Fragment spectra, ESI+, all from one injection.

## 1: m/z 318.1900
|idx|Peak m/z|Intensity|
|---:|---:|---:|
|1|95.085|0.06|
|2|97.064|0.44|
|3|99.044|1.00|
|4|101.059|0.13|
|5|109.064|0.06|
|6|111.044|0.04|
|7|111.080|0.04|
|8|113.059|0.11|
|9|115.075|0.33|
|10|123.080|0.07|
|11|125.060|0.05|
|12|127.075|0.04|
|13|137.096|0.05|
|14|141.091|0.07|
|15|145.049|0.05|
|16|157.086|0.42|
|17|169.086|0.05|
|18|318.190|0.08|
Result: Main product ions: 157.086 C8H13O3+, 115.075 C6H11O2+, 113.059 C6H9O2+, 101.059 C5H9O2+, 99.044 C5H7O2+, 97.064 C6H9O+. Composition C15H28NO6+; not identified further. Confidence 0.98. Eluted at 0.1 min.

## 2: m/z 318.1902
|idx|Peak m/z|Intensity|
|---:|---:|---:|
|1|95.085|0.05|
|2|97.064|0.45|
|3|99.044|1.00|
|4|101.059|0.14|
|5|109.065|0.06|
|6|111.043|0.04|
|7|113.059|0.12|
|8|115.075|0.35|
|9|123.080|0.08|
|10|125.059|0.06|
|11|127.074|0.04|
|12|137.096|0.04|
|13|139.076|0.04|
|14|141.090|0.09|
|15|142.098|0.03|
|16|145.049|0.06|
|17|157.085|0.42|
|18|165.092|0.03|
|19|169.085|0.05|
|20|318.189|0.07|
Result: Fragments: 157.085 C8H13O3+, 115.075 C6H11O2+, 113.059 C6H9O2+, 101.059 C5H9O2+, 99.044 C5H7O2+, 97.064 C6H9O+. Ion C15H28NO6+, likely [M+NH4]+ of C15H24O6; structure open. Confidence 0.93. Eluted at 0.2 min.

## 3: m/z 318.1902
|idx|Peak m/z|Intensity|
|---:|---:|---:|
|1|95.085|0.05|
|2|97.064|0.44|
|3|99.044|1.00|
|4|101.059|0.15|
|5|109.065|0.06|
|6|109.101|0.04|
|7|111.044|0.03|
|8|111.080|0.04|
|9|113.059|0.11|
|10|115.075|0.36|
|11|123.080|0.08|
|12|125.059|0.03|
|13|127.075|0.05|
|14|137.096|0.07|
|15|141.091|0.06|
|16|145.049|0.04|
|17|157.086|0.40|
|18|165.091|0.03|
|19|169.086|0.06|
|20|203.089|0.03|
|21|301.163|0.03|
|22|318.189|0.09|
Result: Peaks explained: 157.086 C8H13O3+, 99.044 C5H7O2+, 97.064 C6H9O+. Composition C15H28NO6+; not identified further. Confidence 0.99. Eluted at 0.3 min.

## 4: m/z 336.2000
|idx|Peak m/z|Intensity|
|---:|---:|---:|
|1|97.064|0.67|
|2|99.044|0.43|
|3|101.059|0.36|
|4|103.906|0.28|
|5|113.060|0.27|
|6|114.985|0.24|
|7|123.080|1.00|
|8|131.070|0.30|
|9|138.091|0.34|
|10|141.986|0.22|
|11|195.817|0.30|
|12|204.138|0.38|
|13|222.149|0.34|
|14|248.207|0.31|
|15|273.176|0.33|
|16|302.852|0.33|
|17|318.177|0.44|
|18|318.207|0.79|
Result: Composition C15H30NO7+; not identified further. Another ion of the same compound would help confirm this. Confidence 0.91. Eluted at 0.4 min.

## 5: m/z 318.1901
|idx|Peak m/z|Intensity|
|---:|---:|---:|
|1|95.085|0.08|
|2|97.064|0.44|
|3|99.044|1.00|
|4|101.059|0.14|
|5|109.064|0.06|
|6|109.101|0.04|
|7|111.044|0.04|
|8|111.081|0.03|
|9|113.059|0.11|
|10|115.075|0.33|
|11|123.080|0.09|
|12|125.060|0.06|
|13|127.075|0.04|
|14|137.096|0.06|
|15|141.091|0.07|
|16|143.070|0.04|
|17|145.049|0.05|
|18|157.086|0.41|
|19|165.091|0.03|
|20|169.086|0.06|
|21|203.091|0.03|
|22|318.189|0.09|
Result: Fragment formulas: 157.086 C8H13O3+, 99.044 C5H7O2+, 97.064 C6H9O+. Composition C15H28NO6+; not identified further. Confidence 0.98. Eluted at 1.0 min.

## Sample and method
Mass spectrometer: LTQ Velos ETD
Method: LC-MS/MS lipidomics positive mode
Run type: pooled QC
Project: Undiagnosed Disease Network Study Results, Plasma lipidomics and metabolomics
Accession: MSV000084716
